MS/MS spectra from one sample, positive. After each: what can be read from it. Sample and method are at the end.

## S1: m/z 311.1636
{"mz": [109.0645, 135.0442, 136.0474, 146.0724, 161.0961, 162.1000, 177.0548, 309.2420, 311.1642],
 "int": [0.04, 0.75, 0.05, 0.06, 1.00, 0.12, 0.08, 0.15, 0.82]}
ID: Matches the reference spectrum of Avobenzone. Formula C20H22O3, ion [M+H]+, structure COc1ccc(C(=O)CC(=O)c2ccc(C(C)(C)C)cc2)cc1. It comes off at 15.7 min.
Annotated peaks: 135.0442 = C8H7O2+ methylenedioxybenzyl or methoxybenzoyl; 161.0961 = C11H13O+ from *C(=O)c1ccc(C(C)(C)C)cc1; 177.0548 = C10H9O3+ from *C(=O)CC(=O)c1ccc(OC)cc1; 311.1642 = C20H23O3+ precursor

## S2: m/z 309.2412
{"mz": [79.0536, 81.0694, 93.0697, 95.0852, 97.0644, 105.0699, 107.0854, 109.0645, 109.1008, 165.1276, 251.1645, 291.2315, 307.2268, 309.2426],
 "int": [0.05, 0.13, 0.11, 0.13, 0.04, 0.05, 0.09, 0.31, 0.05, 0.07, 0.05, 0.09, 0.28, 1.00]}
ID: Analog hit: FA 18:3;O | [M+H]+ | delta +14.0157 | +CH2. Likely C19H32O3, observed as [M+H]+. The scaffold is a hypothesis. It comes off at 15.8 min.
Annotated peaks: 79.0536 = C6H7+; 81.0694 = C6H9+; 93.0697 = C7H9+; 95.0852 = C7H11+; 97.0644 = C6H9O+; 105.0699 = C8H9+; 107.0854 = C8H11+; 109.0645 = C7H9O+; 109.1008 = C8H13+; 165.1276 = C11H17O+; 291.2315 = C19H31O2+ (loss of H2O); 309.2426 = C19H33O3+ precursor

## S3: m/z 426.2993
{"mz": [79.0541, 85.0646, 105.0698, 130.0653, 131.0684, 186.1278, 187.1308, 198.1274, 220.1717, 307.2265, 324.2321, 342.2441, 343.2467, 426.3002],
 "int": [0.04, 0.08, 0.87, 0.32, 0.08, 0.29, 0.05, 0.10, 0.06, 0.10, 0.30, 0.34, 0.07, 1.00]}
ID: Ion formula C27H40NO3+; adduct and structure open. Confidence 0.99. It comes off at 15.8 min.
Annotated peaks: 79.0541 = C6H7+; 85.0646 = C5H9O+; 105.0698 = C8H9+; 130.0653 = C9H8N+; 186.1278 = C13H16N+; 198.1274 = C14H16N+; 307.2265 = C19H31O3+; 324.2321 = C22H30NO+; 342.2441 = C22H32NO2+ (loss of C5H8O); 426.3002 = C27H40NO3+ precursor

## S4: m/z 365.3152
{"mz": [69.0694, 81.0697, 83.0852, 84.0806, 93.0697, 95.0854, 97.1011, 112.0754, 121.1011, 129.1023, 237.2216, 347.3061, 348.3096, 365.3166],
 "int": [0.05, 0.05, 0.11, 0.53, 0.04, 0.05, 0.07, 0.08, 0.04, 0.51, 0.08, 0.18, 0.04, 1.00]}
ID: Ion formula C22H41N2O2+; adduct and structure open. Class: Carboxylic acids and derivatives. Confidence 0.99. It comes off at 15.8 min.
Annotated peaks: 69.0694 = C5H9+; 81.0697 = C6H9+; 83.0852 = C6H11+; 84.0806 = C5H10N+; 93.0697 = C7H9+; 95.0854 = C7H11+; 97.1011 = C7H13+; 112.0754 = C6H10NO+; 121.1011 = C9H13+; 129.1023 = C6H13N2O+; 237.2216 = C16H29O+; 347.3061 = C22H39N2O+ (loss of H2O); 365.3166 = C22H41N2O2+ precursor

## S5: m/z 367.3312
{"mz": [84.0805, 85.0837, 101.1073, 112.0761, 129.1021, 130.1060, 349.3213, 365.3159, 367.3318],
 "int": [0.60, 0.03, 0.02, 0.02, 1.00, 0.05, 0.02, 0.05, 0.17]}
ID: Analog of Lys-C16:0 (CCCCCCCCCCCCCCCC(=O)NC(CCCCN)C(=O)O); mass difference -18.0106, -H2O. Ion formula C22H43N2O2+. Suggests water lost: an anhydro form, or an in-source dehydration ion of the same compound. The link is tentative. It comes off at 16.0 min.
Annotated peaks: 84.0805 = C5H10N+; 101.1073 = C5H13N2+; 112.0761 = C6H10NO+; 129.1021 = C6H13N2O+; 349.3213 = C22H41N2O+ (loss of H2O); 367.3318 = C22H43N2O2+ precursor

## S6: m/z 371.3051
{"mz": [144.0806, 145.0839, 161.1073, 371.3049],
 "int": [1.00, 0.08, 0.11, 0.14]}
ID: [M+H]+, C24H38N2O, CCCCCCCCCCCCCC(=O)NCCc1c[nH]c2ccccc12, tryptamine-C14:0 [level 2] Branching and double-bond position are not determined by this spectrum. It comes off at 16.1 min.
Annotated peaks: 144.0806 = C10H10N+; 161.1073 = C10H13N2+; 371.3049 = C24H39N2O+ precursor

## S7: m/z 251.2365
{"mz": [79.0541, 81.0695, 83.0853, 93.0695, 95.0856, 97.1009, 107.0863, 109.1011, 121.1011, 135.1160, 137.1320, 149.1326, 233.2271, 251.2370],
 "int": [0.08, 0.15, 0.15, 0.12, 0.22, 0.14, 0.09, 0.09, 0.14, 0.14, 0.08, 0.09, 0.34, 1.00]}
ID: Ion formula C17H31O+; adduct and structure open. Confidence 1.00. It comes off at 16.4 min.
Annotated peaks: 79.0541 = C6H7+; 81.0695 = C6H9+; 83.0853 = C6H11+; 93.0695 = C7H9+; 95.0856 = C7H11+; 97.1009 = C7H13+; 107.0863 = C8H11+; 109.1011 = C8H13+; 121.1011 = C9H13+; 135.1160 = C10H15+; 137.1320 = C10H17+; 149.1326 = C11H17+; 233.2271 = C17H29+ (loss of H2O); 251.2370 = C17H31O+ precursor

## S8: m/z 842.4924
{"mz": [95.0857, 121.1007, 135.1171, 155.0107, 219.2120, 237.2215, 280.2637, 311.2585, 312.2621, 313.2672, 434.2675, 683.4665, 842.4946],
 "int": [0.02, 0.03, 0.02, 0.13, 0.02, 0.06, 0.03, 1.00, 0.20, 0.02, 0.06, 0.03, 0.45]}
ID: Not annotated. It comes off at 16.7 min.

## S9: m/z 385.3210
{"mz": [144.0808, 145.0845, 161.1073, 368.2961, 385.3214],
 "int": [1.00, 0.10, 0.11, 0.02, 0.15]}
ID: Likely formula C25H40N2O ([M+H]+, ion C25H41N2O+). Confidence 0.99. It comes off at 16.9 min.
Ranked candidates for C25H40N2O [M+H]+: 0.30 tryptamine-C15:0, CCCCCCCCCCCCCCC(=O)NCCc1c[nH]c2ccccc12; 0.70 none of these
Annotated peaks: 144.0808 = C10H10N+; 161.1073 = C10H13N2+; 385.3214 = C25H41N2O+ precursor

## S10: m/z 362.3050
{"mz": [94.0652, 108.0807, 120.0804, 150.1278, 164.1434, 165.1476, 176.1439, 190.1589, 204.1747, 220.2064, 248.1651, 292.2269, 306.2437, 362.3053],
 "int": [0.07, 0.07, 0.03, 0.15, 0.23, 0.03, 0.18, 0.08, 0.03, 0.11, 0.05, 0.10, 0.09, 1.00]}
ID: Ion formula C23H40NO2+; adduct and structure open. Confidence 0.99. It comes off at 16.9 min.
Annotated peaks: 94.0652 = C6H8N+; 108.0807 = C7H10N+; 120.0804 = C8H10N+; 150.1278 = C10H16N+; 164.1434 = C11H18N+; 176.1439 = C12H18N+; 190.1589 = C13H20N+; 204.1747 = C14H22N+; 220.2064 = C15H26N+; 248.1651 = C15H22NO2+; 292.2269 = C18H30NO2+ (loss of C5H10); 306.2437 = C19H32NO2+ (loss of C4H8); 362.3053 = C23H40NO2+ precursor

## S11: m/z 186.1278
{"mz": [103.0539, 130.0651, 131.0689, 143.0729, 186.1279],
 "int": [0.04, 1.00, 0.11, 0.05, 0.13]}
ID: Ion formula C13H16N+; adduct and structure open. Confidence 0.99. It comes off at 17.1 min.
Annotated peaks: 130.0651 = C9H8N+ (loss of C4H8); 186.1279 = C13H16N+ precursor

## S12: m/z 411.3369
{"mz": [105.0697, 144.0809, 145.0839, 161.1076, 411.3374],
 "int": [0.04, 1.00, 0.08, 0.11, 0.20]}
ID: Likely formula C27H42N2O ([M+H]+, ion C27H43N2O+). Class: Indoles and derivatives. Confidence 0.99. It comes off at 17.2 min.
Annotated peaks: 144.0809 = C10H10N+; 161.1076 = C10H13N2+; 411.3374 = C27H43N2O+ precursor

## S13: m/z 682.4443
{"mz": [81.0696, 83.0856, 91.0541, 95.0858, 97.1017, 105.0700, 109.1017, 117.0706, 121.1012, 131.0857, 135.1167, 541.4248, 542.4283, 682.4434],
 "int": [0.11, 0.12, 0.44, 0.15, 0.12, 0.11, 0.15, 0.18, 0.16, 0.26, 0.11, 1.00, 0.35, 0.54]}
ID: Fragments are those of a phosphatidylethanolamine. Mass fits PE 32:5, C37H64NO8P, as [M+H]+. It comes off at 17.9 min.
Annotated peaks: 81.0696 = C6H9+; 83.0856 = C6H11+; 91.0541 = C7H7+; 95.0858 = C7H11+; 97.1017 = C7H13+; 105.0700 = C8H9+; 109.1017 = C8H13+; 117.0706 = C9H9+; 121.1012 = C9H13+; 131.0857 = C10H11+; 135.1167 = C10H15+; 541.4248 = C35H57O4+; 682.4434 = C37H65NO8P+ precursor

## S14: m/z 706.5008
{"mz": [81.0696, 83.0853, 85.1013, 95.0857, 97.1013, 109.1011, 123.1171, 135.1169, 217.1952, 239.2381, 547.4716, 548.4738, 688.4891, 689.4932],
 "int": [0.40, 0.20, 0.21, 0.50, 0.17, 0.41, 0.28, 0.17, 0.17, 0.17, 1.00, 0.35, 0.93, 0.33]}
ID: Level 4: C37H72NO9P | [M+H]+. It comes off at 17.9 min.
Annotated peaks: 81.0696 = C6H9+; 83.0853 = C6H11+; 85.1013 = C6H13+; 95.0857 = C7H11+; 97.1013 = C7H13+; 109.1011 = C8H13+; 123.1171 = C9H15+; 135.1169 = C10H15+; 217.1952 = C16H25+; 239.2381 = C16H31O+; 547.4716 = C35H63O4+; 688.4891 = C37H71NO8P+ (loss of H2O)

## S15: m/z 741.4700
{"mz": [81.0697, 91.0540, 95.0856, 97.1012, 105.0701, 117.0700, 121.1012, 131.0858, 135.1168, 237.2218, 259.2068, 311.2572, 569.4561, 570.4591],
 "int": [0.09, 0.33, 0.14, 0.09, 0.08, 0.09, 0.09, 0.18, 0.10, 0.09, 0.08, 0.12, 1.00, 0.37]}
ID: Likely formula C40H69O10P ([M+H]+, ion C40H70O10P+). Class: Glycerophospholipids. Confidence 0.94. It comes off at 18.0 min.
Annotated peaks: 81.0697 = C6H9+; 91.0540 = C7H7+; 95.0856 = C7H11+; 97.1012 = C7H13+; 105.0701 = C8H9+; 117.0700 = C9H9+; 121.1012 = C9H13+; 131.0858 = C10H11+; 135.1168 = C10H15+; 237.2218 = C16H29O+; 259.2068 = C18H27O+; 311.2572 = C19H35O3+

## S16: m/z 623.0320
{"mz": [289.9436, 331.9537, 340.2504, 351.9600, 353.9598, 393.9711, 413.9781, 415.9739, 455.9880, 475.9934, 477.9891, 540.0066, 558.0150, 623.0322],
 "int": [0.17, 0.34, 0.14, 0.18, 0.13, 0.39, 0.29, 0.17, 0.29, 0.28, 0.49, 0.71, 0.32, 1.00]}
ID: Unassigned. It comes off at 18.1 min.

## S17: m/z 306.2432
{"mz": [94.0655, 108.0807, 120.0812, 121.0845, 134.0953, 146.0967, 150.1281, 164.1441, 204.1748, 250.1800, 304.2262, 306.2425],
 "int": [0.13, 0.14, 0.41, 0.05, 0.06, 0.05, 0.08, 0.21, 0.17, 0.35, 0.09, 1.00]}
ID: Ion formula C19H32NO2+; adduct and structure open. Confidence 0.99. It comes off at 18.2 min.
Annotated peaks: 94.0655 = C6H8N+; 108.0807 = C7H10N+; 120.0812 = C8H10N+; 146.0967 = C10H12N+; 150.1281 = C10H16N+; 164.1441 = C11H18N+; 204.1748 = C14H22N+; 250.1800 = C15H24NO2+ (loss of C4H8); 306.2425 = C19H32NO2+ precursor

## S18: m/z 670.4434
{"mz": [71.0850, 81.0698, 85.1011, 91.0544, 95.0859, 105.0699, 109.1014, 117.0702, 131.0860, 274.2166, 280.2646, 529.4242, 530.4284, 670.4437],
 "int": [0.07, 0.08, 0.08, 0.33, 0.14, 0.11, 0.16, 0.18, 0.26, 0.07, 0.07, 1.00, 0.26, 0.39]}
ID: Lipid: PE 31:4 (C36H64NO8P, [M+H]+). Sum composition; the individual chains are not resolved. It comes off at 18.4 min.
Annotated peaks: 71.0850 = C5H11+; 81.0698 = C6H9+; 85.1011 = C6H13+; 91.0544 = C7H7+; 95.0859 = C7H11+; 105.0699 = C8H9+; 109.1014 = C8H13+; 117.0702 = C9H9+; 131.0860 = C10H11+; 274.2166 = C18H28NO+; 280.2646 = C18H34NO+; 529.4242 = C34H57O4+; 670.4437 = C36H65NO8P+ precursor

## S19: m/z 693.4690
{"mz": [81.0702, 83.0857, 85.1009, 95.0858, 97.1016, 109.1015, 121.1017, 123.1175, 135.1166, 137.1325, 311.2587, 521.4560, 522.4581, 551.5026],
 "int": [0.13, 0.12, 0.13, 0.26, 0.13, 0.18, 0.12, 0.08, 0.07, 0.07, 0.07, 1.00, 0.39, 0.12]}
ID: Likely formula C36H69O10P ([M+H]+, ion C36H70O10P+). Confidence 0.98. It comes off at 18.4 min.
Annotated peaks: 81.0702 = C6H9+; 83.0857 = C6H11+; 85.1009 = C6H13+; 95.0858 = C7H11+; 97.1016 = C7H13+; 109.1015 = C8H13+; 121.1017 = C9H13+; 123.1175 = C9H15+; 135.1166 = C10H15+; 137.1325 = C10H17+; 311.2587 = C19H35O3+; 521.4560 = C33H61O4+; 551.5026 = C35H67O4+

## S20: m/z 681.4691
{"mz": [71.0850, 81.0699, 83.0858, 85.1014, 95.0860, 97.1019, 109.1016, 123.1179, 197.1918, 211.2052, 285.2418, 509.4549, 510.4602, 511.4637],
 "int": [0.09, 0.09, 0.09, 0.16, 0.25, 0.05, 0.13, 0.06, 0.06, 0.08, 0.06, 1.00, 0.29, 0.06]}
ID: Likely formula C35H69O10P ([M+H]+, ion C35H70O10P+). Confidence 0.97. It comes off at 18.7 min.
Annotated peaks: 71.0850 = C5H11+; 81.0699 = C6H9+; 83.0858 = C6H11+; 85.1014 = C6H13+; 95.0860 = C7H11+; 97.1019 = C7H13+; 109.1016 = C8H13+; 211.2052 = C14H27O+; 285.2418 = C17H33O3+; 509.4549 = C32H61O4+

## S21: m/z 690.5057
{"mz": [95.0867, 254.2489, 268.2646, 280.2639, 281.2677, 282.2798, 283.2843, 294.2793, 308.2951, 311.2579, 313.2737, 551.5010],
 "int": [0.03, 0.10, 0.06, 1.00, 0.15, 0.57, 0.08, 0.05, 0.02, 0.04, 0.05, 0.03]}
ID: Ion formula C37H73NO8P+; adduct and structure open. Confidence 0.95. It comes off at 18.8 min.
Annotated peaks: 254.2489 = C16H32NO+; 268.2646 = C17H34NO+; 280.2639 = C18H34NO+; 282.2798 = C18H36NO+; 294.2793 = C19H36NO+; 313.2737 = C19H37O3+

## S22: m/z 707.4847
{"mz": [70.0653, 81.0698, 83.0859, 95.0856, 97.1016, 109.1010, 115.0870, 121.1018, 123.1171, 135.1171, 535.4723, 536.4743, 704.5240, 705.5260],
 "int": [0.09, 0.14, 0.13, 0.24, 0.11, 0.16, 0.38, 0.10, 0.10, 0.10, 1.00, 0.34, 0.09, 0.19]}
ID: Likely formula C37H71O10P ([M+H]+, ion C37H72O10P+). Class: Glycerophospholipids. Confidence 0.95. It comes off at 18.9 min.
Annotated peaks: 81.0698 = C6H9+; 83.0859 = C6H11+; 95.0856 = C7H11+; 97.1016 = C7H13+; 109.1010 = C8H13+; 121.1018 = C9H13+; 123.1171 = C9H15+; 135.1171 = C10H15+; 535.4723 = C34H63O4+

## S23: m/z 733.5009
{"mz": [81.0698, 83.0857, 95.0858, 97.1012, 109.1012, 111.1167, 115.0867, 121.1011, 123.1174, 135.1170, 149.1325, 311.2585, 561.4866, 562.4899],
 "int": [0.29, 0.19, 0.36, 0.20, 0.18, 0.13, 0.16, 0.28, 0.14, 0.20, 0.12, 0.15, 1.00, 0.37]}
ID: Likely formula C39H73O10P ([M+H]+, ion C39H74O10P+). Confidence 0.98. It comes off at 18.9 min.
Annotated peaks: 81.0698 = C6H9+; 83.0857 = C6H11+; 95.0858 = C7H11+; 97.1012 = C7H13+; 109.1012 = C8H13+; 111.1167 = C8H15+; 121.1011 = C9H13+; 123.1174 = C9H15+; 135.1170 = C10H15+; 149.1325 = C11H17+; 311.2585 = C19H35O3+; 561.4866 = C36H65O4+

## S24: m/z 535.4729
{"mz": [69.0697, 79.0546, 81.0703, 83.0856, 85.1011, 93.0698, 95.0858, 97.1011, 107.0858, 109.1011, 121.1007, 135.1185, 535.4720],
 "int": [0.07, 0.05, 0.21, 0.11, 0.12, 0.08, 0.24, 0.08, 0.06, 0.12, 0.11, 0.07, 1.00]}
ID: Best ion formula, uncertain: C34H63O4+. It comes off at 19.0 min.
Annotated peaks: 69.0697 = C5H9+; 79.0546 = C6H7+; 81.0703 = C6H9+; 83.0856 = C6H11+; 85.1011 = C6H13+; 93.0698 = C7H9+; 95.0858 = C7H11+; 97.1011 = C7H13+; 107.0858 = C8H11+; 109.1011 = C8H13+; 121.1007 = C9H13+; 535.4720 = C34H63O4+ precursor

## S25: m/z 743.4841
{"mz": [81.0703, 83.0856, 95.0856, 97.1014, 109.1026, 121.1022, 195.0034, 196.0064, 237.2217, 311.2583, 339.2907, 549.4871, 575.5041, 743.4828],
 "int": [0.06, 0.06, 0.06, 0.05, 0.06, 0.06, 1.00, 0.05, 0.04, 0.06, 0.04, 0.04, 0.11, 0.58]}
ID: Likely formula C38H73O10P ([M+Na]+, ion C38H73NaO10P+). Class: Glycerophospholipids. Confidence 0.96. It comes off at 19.3 min.
Annotated peaks: 81.0703 = C6H9+; 83.0856 = C6H11+; 95.0856 = C7H11+; 97.1014 = C7H13+; 121.1022 = C9H13+; 195.0034 = C3H9NaO6P+; 311.2583 = C19H35O3+; 339.2907 = C21H39O3+; 743.4828 = C38H73NaO10P+ precursor

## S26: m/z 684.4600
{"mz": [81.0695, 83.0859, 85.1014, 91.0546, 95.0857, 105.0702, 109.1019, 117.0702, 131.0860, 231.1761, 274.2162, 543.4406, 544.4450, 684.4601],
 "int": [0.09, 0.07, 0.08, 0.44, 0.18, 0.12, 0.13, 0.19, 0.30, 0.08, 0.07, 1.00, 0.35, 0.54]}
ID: PE 32:4, C37H66NO8P, [M+H]+; phosphatidylethanolamine by its class-specific fragments. It comes off at 19.3 min.
Annotated peaks: 81.0695 = C6H9+; 83.0859 = C6H11+; 85.1014 = C6H13+; 91.0546 = C7H7+; 95.0857 = C7H11+; 105.0702 = C8H9+; 109.1019 = C8H13+; 117.0702 = C9H9+; 131.0860 = C10H11+; 274.2162 = C18H28NO+; 543.4406 = C35H59O4+; 684.4601 = C37H67NO8P+ precursor

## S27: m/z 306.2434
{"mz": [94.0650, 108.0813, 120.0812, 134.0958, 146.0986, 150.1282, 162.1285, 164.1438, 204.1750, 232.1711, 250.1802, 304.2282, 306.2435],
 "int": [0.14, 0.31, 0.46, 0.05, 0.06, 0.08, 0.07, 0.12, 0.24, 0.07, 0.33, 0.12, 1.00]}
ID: Ion formula C19H32NO2+; adduct and structure open. Confidence 0.99. It comes off at 19.3 min.
Annotated peaks: 94.0650 = C6H8N+; 108.0813 = C7H10N+; 120.0812 = C8H10N+; 134.0958 = C9H12N+; 150.1282 = C10H16N+; 162.1285 = C11H16N+; 164.1438 = C11H18N+; 204.1750 = C14H22N+; 250.1802 = C15H24NO2+ (loss of C4H8); 306.2435 = C19H32NO2+ precursor

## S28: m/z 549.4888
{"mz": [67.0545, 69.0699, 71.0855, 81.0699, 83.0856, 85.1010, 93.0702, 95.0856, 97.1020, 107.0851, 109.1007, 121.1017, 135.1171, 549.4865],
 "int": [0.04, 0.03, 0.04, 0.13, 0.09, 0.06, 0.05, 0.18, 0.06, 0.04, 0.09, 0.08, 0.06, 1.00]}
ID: Likely formula C35H66O5 ([M+H-H2O]+, ion C35H65O4+). Class: Glycerolipids. Confidence 0.92. It comes off at 19.3 min.
Annotated peaks: 67.0545 = C5H7+; 69.0699 = C5H9+; 71.0855 = C5H11+; 81.0699 = C6H9+; 83.0856 = C6H11+; 85.1010 = C6H13+; 93.0702 = C7H9+; 95.0856 = C7H11+; 97.1020 = C7H13+; 107.0851 = C8H11+; 109.1007 = C8H13+; 121.1017 = C9H13+; 135.1171 = C10H15+; 549.4865 = C35H65O4+ precursor

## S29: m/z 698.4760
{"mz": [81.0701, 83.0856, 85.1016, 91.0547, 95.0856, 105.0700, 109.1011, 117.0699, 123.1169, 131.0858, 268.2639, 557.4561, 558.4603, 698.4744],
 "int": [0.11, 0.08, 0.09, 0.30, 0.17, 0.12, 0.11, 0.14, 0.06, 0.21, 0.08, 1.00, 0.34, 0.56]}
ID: [M+H]+ of PE 33:4, C38H68NO8P (rule-based lipid annotation). It comes off at 19.9 min.
Annotated peaks: 81.0701 = C6H9+; 83.0856 = C6H11+; 85.1016 = C6H13+; 91.0547 = C7H7+; 95.0856 = C7H11+; 105.0700 = C8H9+; 109.1011 = C8H13+; 117.0699 = C9H9+; 123.1169 = C9H15+; 131.0858 = C10H11+; 268.2639 = C17H34NO+; 557.4561 = C36H61O4+; 698.4744 = C38H69NO8P+ precursor

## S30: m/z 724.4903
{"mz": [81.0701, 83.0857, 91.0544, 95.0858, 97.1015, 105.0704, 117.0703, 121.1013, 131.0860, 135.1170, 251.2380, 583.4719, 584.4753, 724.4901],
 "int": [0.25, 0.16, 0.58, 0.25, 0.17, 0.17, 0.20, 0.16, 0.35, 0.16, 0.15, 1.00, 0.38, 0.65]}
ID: [M+H]+ of PE 35:5, C40H70NO8P (rule-based lipid annotation). It comes off at 20.3 min.
Annotated peaks: 81.0701 = C6H9+; 83.0857 = C6H11+; 91.0544 = C7H7+; 95.0858 = C7H11+; 97.1015 = C7H13+; 105.0704 = C8H9+; 117.0703 = C9H9+; 121.1013 = C9H13+; 131.0860 = C10H11+; 135.1170 = C10H15+; 251.2380 = C17H31O+; 583.4719 = C38H63O4+; 724.4901 = C40H71NO8P+ precursor

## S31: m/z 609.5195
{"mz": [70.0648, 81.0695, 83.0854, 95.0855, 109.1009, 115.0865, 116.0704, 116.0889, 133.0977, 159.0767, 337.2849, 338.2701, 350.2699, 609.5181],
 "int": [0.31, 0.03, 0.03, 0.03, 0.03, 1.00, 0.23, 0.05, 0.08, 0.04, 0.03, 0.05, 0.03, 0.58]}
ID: Likely formula C36H68N2O5 ([M+H]+, ion C36H69N2O5+). Confidence 0.98. It comes off at 21.8 min.
Ranked candidates for C36H68N2O5 [M+H]+: 0.15 CCCCCCC=CCCCCCCCC(=O)OC(CCCCCCC)CCCCCCC(=O)NC(CCCN)C(=O)O; 0.04 CCCCCC=CCCCCCCCC(=O)OC(CCCCCCCC)CCCCCCC(=O)NC(CCCN)C(=O)O; 0.04 CCCCCCC=CCCCCCCCC(=O)OC(CCCCCCCCCCCC)CC(=O)NC(CCCN)C(=O)O (in silico); 0.03 CCCCCCC=CCCCCCCCC(=O)OC(CCCCCCCC)CCCCCC(=O)NC(CCCN)C(=O)O (in silico); 0.74 none of these
Annotated peaks: 70.0648 = C4H8N+; 115.0865 = C5H11N2O+; 116.0704 = C5H10NO2+; 133.0977 = C5H13N2O2+; 338.2701 = C20H36NO3+; 609.5181 = C36H69N2O5+ precursor

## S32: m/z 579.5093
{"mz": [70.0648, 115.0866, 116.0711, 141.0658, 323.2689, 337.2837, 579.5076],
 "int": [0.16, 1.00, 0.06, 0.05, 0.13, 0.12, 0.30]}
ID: Ion formula C35H67N2O4+; adduct and structure open. Confidence 0.97. It comes off at 21.8 min.
Annotated peaks: 70.0648 = C4H8N+; 115.0866 = C5H11N2O+; 116.0711 = C5H10NO2+; 141.0658 = C6H9N2O2+; 323.2689 = C19H35N2O2+; 337.2837 = C20H37N2O2+; 579.5076 = C35H67N2O4+ precursor

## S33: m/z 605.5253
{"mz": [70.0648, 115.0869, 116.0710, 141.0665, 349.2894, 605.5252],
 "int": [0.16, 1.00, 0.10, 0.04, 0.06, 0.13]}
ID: Ion formula C37H69N2O4+; adduct and structure open. This ion alone may not settle the call. Confidence 0.95. It comes off at 22.0 min.
Annotated peaks: 70.0648 = C4H8N+; 115.0869 = C5H11N2O+; 116.0710 = C5H10NO2+; 605.5252 = C37H69N2O4+ precursor

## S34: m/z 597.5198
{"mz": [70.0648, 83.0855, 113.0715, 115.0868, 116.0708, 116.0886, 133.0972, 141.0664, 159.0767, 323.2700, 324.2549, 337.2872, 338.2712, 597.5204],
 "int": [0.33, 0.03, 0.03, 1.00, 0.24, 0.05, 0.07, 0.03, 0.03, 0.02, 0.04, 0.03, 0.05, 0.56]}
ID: Likely formula C35H68N2O5 ([M+H]+, ion C35H69N2O5+). Confidence 0.99. It comes off at 22.4 min.
Ranked candidates for C35H68N2O5 [M+H]+: 0.17 CCCCCCCCCCCCCCCC(=O)OC(CCCCCCCCCCC)CC(=O)NC(CCCN)C(=O)O (in silico); 0.13 CCCCCCCCCCCCCCCC(=O)OC(CCCCCC)CCCCCCC(=O)NC(CCCN)C(=O)O; 0.70 none of these
Annotated peaks: 70.0648 = C4H8N+; 115.0868 = C5H11N2O+; 116.0708 = C5H10NO2+; 133.0972 = C5H13N2O2+; 324.2549 = C19H34NO3+; 597.5204 = C35H69N2O5+ precursor

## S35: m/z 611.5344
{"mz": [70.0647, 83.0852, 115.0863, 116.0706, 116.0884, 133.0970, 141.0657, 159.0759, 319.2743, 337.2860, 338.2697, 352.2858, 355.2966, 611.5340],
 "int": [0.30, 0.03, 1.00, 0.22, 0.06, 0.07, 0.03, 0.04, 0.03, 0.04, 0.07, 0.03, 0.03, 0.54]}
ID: Likely formula C36H70N2O5 ([M+H]+, ion C36H71N2O5+). Class: Carboxylic acids and derivatives. Confidence 1.00. It comes off at 23.4 min.
Ranked candidates for C36H70N2O5 [M+H]+: 0.09 CCCCCCCCCCCCCCCC(=O)OC(CCCCCCC)CCCCCCC(=O)NC(CCCN)C(=O)O; 0.06 CCCCCCCCCCCCCCCC(=O)OC(CCCCCCCCCCCC)CC(=O)NC(CCCN)C(=O)O (in silico); 0.85 none of these
Annotated peaks: 70.0647 = C4H8N+; 115.0863 = C5H11N2O+; 116.0706 = C5H10NO2+; 133.0970 = C5H13N2O2+; 338.2697 = C20H36NO3+; 611.5340 = C36H71N2O5+ precursor

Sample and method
Source: Vibrio coralliilyticus
Instrument: impact II
Extract: dried (lyophilized) material
Material: bacterial culture from coral isolate
Accession: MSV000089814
